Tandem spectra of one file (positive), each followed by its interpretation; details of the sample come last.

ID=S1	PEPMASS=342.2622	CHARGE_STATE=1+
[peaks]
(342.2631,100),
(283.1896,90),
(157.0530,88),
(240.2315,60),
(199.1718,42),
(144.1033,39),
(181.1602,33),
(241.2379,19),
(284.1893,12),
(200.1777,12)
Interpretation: Ion formula C19H36NO4+; adduct and structure open. Estimated probability 0.90. Elutes at 287 s.
Annotated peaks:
  144.1033 = C7H14NO2+
  181.1602 = C12H21O+
  240.2315 = C15H30NO+
  283.1896 = C16H27O4+ loss of C3H9N
  342.2631 = precursor

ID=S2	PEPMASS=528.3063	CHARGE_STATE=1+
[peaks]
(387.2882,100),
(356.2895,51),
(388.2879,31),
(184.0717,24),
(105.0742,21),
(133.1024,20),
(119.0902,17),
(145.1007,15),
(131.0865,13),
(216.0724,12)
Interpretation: Ion formula C27H47NO7P+; adduct and structure open. Likely class: Glycerophospholipids. Estimated probability 0.94. Elutes at 359 s.
Annotated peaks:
  131.0865 = C10H11+
  133.1024 = C10H13+
  145.1007 = C11H13+
  387.2882 = C25H39O3+
  388.2879 = C24H38NO3+

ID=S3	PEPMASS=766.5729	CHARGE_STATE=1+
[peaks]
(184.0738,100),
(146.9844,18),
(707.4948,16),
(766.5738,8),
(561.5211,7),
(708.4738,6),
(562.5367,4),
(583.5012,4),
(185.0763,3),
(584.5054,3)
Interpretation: Ion formula C44H81NO7P+; adduct and structure open. Estimated probability 1.00. Elutes at 448 s.
Annotated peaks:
  146.9844 = C4H4O4P+
  184.0738 = C5H15NO4P+
  766.5738 = precursor

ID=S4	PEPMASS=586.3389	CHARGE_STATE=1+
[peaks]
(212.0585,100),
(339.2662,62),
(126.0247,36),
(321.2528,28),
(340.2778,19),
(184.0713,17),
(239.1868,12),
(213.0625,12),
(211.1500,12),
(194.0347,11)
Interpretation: C30H52NO8S+; most likely C30H51NO8S as [M+H]+. No structure assigned. Estimated probability 0.93. Elutes at 313 s.
Annotated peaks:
  211.1500 = C16H19+
  212.0585 = C6H14NO5S+

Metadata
Source given for the study: animalia
MS platform: maXis
Preparation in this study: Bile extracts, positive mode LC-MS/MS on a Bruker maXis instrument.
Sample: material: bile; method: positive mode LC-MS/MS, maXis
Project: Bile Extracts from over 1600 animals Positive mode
Tags: Bile Acids, Animals, Bile Salts
Repository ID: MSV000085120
